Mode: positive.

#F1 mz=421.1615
120.081 | 1.00
146.097 | 0.15 (C10H12N+)
166.087 | 0.28 (C9H12NO2+)
183.186 | 0.15
211.181 | 0.19
256.082 | 0.28 (C11H14NO6+)
261.124 | 0.28 (C14H17N2O3+)
284.129 | 0.17 (C17H18NO3+)
284.150 | 0.17 (C14H22NO5+)
285.124 | 0.60 (C16H17N2O3+)
286.108 | 0.96 (C16H16NO4+)
287.111 | 0.12
304.119 | 0.31 (C16H18NO5+)
307.130 | 0.83 (C15H19N2O5+)
311.140 | 0.15 (C18H19N2O3+)
329.150 | 0.12 (C18H21N2O4+ loss of C2H4O4)
332.114 | 0.40 (C17H18NO6+ loss of C3H7NO2)
357.145 | 0.36 (C19H21N2O5+ loss of CH2O2 + H2O)
358.129 | 0.28 (C19H20NO6+ loss of CH5NO2)
375.156 | 0.55 (C19H23N2O6+ loss of CH2O2)
403.151 | 0.18 (C20H23N2O7+ loss of H2O)
421.159 | 0.45 (C20H25N2O8+ precursor)
Annotation?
C20H25N2O8+; most likely C20H24N2O8 as [M+H]+. No structure assigned. Estimated probability 0.96. RT 196 s.

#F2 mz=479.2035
136.076 | 0.49 (C8H10NO+)
204.139 | 0.27 (C13H18NO+)
210.128 | 0.10 (C15H16N+)
252.124 | 0.75 (C13H18NO4+)
256.134 | 0.09 (C16H18NO2+)
270.134 | 0.60 (C13H20NO5+)
298.129 | 1.00 (C14H20NO6+)
299.133 | 0.11
301.119 | 0.20 (C16H17N2O4+)
302.103 | 0.33 (C16H16NO5+)
302.140 | 0.10 (C17H20NO4+)
319.166 | 0.55 (C17H23N2O4+)
320.113 | 0.32 (C16H18NO6+)
348.109 | 0.25 (C17H18NO7+)
365.172 | 0.49 (C18H25N2O6+)
369.182 | 0.32 (C21H25N2O4+)
387.192 | 0.22 (C21H27N2O5+ loss of C2H4O4)
415.187 | 0.59 (C22H27N2O6+ loss of CH2O2 + H2O)
416.190 | 0.15
433.198 | 0.41 (C22H29N2O7+ loss of CH2O2)
434.201 | 0.11
461.193 | 0.13 (C23H29N2O8+ loss of H2O)
What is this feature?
C23H31N2O9+; most likely C23H30N2O9 as [M+H]+. No structure assigned. Estimated probability 0.98. RT 205 s.

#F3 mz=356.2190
129.066 | 0.13 (C5H9N2O2+)
132.102 | 1.00 (C6H14NO2+)
133.105 | 0.04
183.186 | 0.04 (C11H23N2+)
197.129 | 0.77 (C10H17N2O2+)
198.132 | 0.05
211.181 | 0.06 (C12H23N2O+)
225.124 | 0.05 (C11H17N2O3+)
Best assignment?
C17H30N3O5+; most likely C17H29N3O5 as [M+H]+. No structure assigned. Estimated probability 0.91. RT 195 s.

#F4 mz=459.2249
118.086 | 0.08 (C5H12NO2+)
130.066 | 0.05 (C9H8N+)
156.082 | 0.09 (C11H10N+)
158.097 | 1.00 (C11H12N+)
159.092 | 0.07 (C10H11N2+)
159.100 | 0.08
168.081 | 0.06 (C12H10N+)
170.060 | 0.06 (C11H8NO+)
184.076 | 0.06 (C12H10NO+)
185.108 | 0.51 (C12H13N2+)
186.111 | 0.05
196.076 | 0.30 (C13H10NO+)
213.103 | 0.05 (C13H13N2O+)
229.119 | 0.13 (C10H17N2O4+)
257.114 | 0.18 (C11H17N2O5+)
285.109 | 0.26 (C12H17N2O6+)
314.151 | 0.12 (C17H20N3O3+)
325.119 | 0.08 (C18H17N2O4+)
328.196 | 0.05
342.146 | 0.16 (C18H20N3O4+)
442.198 | 0.05 (C23H28N3O6+ loss of NH3)
459.224 | 0.05 (C23H31N4O6+ precursor)
Identity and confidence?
C23H31N4O6+; most likely C23H30N4O6 as [M+H]+. No structure assigned. Estimated probability 1.00. RT 195 s.

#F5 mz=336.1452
101.060 | 0.08 (C5H9O2+)
103.039 | 0.13 (C4H7O3+)
103.054 | 0.06 (C8H7+)
115.076 | 0.11 (C6H11O2+)
120.081 | 1.00
121.084 | 0.08
123.081 | 0.10 (C8H11O+)
131.049 | 0.05 (C9H7O+)
166.087 | 0.06 (C9H12NO2+)
181.086 | 0.12 (C10H13O3+)
189.076 | 0.08 (C8H13O5+)
216.103 | 0.79 (C13H14NO2+)
217.106 | 0.06
222.113 | 0.16 (C12H16NO3+)
227.092 | 0.10 (C11H15O5+)
234.113 | 0.05 (C13H16NO3+)
244.098 | 0.26 (C14H14NO3+ loss of C3H8O3)
249.065 | 0.07
290.082 | 0.05
308.092 | 0.14
318.134 | 0.07 (C17H20NO5+ loss of H2O)
336.145 | 0.52 (C17H22NO6+ precursor)
Identity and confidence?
Composition C17H22NO6+; not identified further. Estimated probability 0.97. RT 196 s.

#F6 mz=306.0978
103.054 | 0.05 (C8H7+)
113.024 | 0.24 (C5H5O3+)
119.073 | 0.09
120.081 | 0.63
131.049 | 0.09 (C9H7O+)
166.087 | 0.36 (C9H12NO2+)
168.029 | 0.09 (C7H6NO4+)
170.097 | 0.17 (C12H12N+)
174.055 | 0.03
186.092 | 0.08 (C12H12NO+)
196.076 | 0.47 (C13H10NO+)
198.092 | 0.53 (C13H12NO+)
199.095 | 0.04
214.087 | 1.00 (C13H12NO2+ loss of C2H4O4)
215.090 | 0.07
216.102 | 0.09 (C13H14NO2+ loss of C2H2O4)
232.097 | 0.30 (C13H14NO3+ loss of C2H2O3)
242.082 | 0.45 (C14H12NO3+ loss of CH2O2 + H2O)
243.085 | 0.04
260.092 | 0.79 (C14H14NO4+ loss of CH2O2)
261.096 | 0.07
306.098 | 0.07 (C15H16NO6+ precursor)
Best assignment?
Composition C15H16NO6+; not identified further. Estimated probability 1.00. RT 203 s.

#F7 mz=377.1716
116.071 | 1.00 (C5H10NO2+)
117.074 | 0.04
120.081 | 0.56
144.066 | 0.07 (C6H10NO3+)
162.092 | 0.04 (C10H12NO+)
166.087 | 0.10 (C9H12NO2+)
196.076 | 0.04
212.092 | 0.29 (C10H14NO4+)
216.102 | 0.13 (C13H14NO2+)
224.107 | 0.04 (C15H14NO+)
234.113 | 0.14 (C13H16NO3+)
244.098 | 0.04
252.102 | 0.04 (C16H14NO2+)
262.108 | 0.14 (C14H16NO4+)
268.098 | 0.06 (C16H14NO3+)
270.113 | 0.12 (C16H16NO3+)
286.108 | 0.07 (C16H16NO4+ loss of C3H9NO2)
298.108 | 0.06 (C17H16NO4+ loss of C2H9NO2)
314.103 | 0.14 (C17H16NO5+ loss of C2H9NO)
331.166 | 0.04
332.114 | 0.07 (C17H18NO6+ loss of C2H7N)
377.172 | 0.05 (C19H25N2O6+ precursor)
What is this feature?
C19H25N2O6+; most likely C19H24N2O6 as [M+H]+. No structure assigned. Likely class: Carboxylic acids and derivatives. Estimated probability 0.98. RT 203 s.

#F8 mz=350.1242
120.081 | 1.00
121.084 | 0.05
139.039 | 0.07 (C7H7O3+)
140.071 | 0.05 (C7H10NO2+)
157.050 | 0.02
166.087 | 0.27 (C9H12NO2+)
167.034 | 0.07 (C8H7O4+)
185.045 | 0.11 (C8H9O5+)
186.077 | 0.04
203.055 | 0.02
216.103 | 0.07 (C13H14NO2+)
240.103 | 0.03
258.113 | 0.06 (C15H16NO3+ loss of C2H4O4)
262.108 | 0.04 (C14H16NO4+ loss of C3H4O3)
268.097 | 0.08 (C16H14NO3+ loss of CH6O4)
286.108 | 0.21 (C16H16NO4+ loss of CH2O2 + H2O)
287.111 | 0.02
304.119 | 0.50 (C16H18NO5+ loss of CH2O2)
305.122 | 0.07
314.103 | 0.03
332.113 | 0.03
Which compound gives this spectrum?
C17H20NO7+; most likely C17H19NO7 as [M+H]+. No structure assigned. Likely class: Carboxylic acids and derivatives. Estimated probability 0.98. RT 198 s.

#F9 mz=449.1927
116.071 | 0.72 (C5H10NO2+)
120.081 | 0.90
130.087 | 0.08 (C6H12NO2+)
147.113 | 0.13 (C6H15N2O2+)
166.087 | 0.15 (C9H12NO2+)
238.108 | 0.37 (C12H16NO4+)
242.118 | 0.25 (C15H16NO2+)
266.103 | 0.11 (C13H16NO5+)
270.113 | 0.72 (C16H16NO3+)
271.117 | 0.08
284.114 | 1.00 (C13H18NO6+)
285.123 | 0.12 (C16H17N2O3+)
288.124 | 0.46 (C16H18NO4+)
289.155 | 0.15 (C16H21N2O3+)
294.181 | 0.09
312.124 | 0.09 (C18H18NO4+)
316.119 | 0.67 (C17H18NO5+)
317.122 | 0.09
334.130 | 0.23 (C17H20NO6+)
359.161 | 0.12 (C19H23N2O5+ loss of C3H6O3)
385.176 | 0.18 (C21H25N2O5+ loss of CH2O2 + H2O)
403.189 | 0.08
Which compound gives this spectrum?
C22H29N2O8+; most likely C22H28N2O8 as [M+H]+. No structure assigned. Likely class: Carboxylic acids and derivatives. Estimated probability 0.98. RT 208 s.

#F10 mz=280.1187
103.054 | 0.02
115.039 | 0.13 (C5H7O3+)
120.081 | 0.93
121.084 | 0.04
131.049 | 0.06 (C9H7O+)
149.060 | 0.04
166.087 | 0.44 (C9H12NO2+)
167.090 | 0.02
198.092 | 0.02
216.102 | 1.00 (C13H14NO2+ loss of CH2O2 + H2O)
217.106 | 0.07
231.113 | 0.03
234.113 | 0.05 (C13H16NO3+ loss of CH2O2)
244.097 | 0.16 (C14H14NO3+ loss of 2 H2O)
262.108 | 0.17 (C14H16NO4+ loss of H2O)
What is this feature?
Composition C14H18NO5+; not identified further. Likely class: Carboxylic acids and derivatives. Estimated probability 1.00. RT 196 s.

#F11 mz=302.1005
120.081 | 0.01
123.081 | 0.04 (C8H11O+)
130.066 | 0.02 (C9H8N+)
137.021 | 0.02
142.063 | 0.06 (C8H9NNa+)
144.102 | 0.02
155.032 | 0.26 (C5H8NaO4+)
185.986 | 0.02
186.994 | 0.03
188.069 | 0.51 (C9H11NNaO2+)
189.072 | 0.02
210.059 | 0.01
237.124 | 0.02
238.054 | 0.02
256.064 | 0.12
256.097 | 0.02
256.118 | 0.02
259.072 | 0.03
284.059 | 0.02
284.092 | 0.02
285.124 | 0.04
302.101 | 1.00 (C14H17NNaO5+ precursor)
What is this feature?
C14H17NNaO5+; most likely C14H17NO5 as [M+Na]+. No structure assigned. Estimated probability 0.98. RT 196 s.

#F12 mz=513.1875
120.081 | 0.19
136.076 | 0.08 (C8H10NO+)
238.123 | 0.25 (C16H16NO+)
285.124 | 0.14 (C16H17N2O3+)
286.128 | 0.05
290.118 | 0.22 (C19H16NO2+)
301.119 | 0.08 (C16H17N2O4+)
307.145 | 0.08 (C19H19N2O2+)
315.134 | 0.09 (C17H19N2O4+)
316.118 | 0.06 (C17H18NO5+)
325.156 | 0.22 (C19H21N2O3+)
333.145 | 0.22 (C17H21N2O5+)
336.124 | 0.24 (C20H18NO4+)
353.150 | 0.86 (C20H21N2O4+)
354.154 | 0.14
379.151 | 0.12 (C18H23N2O7+)
399.156 | 0.16 (C21H23N2O6+)
403.166 | 1.00 (C24H23N2O4+)
404.170 | 0.19
449.172 | 0.50 (C25H25N2O6+ loss of CH2O2 + H2O)
450.176 | 0.10
467.182 | 0.09 (C25H27N2O7+ loss of CH2O2)
Identity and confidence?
C26H29N2O9+; most likely C26H28N2O9 as [M+H]+. No structure assigned. Estimated probability 0.96. RT 199 s.

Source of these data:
Organism: Streptomyces atratus
Acquired on: Q Exactive
Study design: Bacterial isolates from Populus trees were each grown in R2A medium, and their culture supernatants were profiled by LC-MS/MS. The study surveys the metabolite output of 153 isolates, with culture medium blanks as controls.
This injection: strain: Streptomyces atratus; method: C18 reverse phase, positive mode, Q Exactive; medium: R2A; extract: methanol-water (1:1); material: culture supernatant
Data set: Populus trees 153 microbial isolates
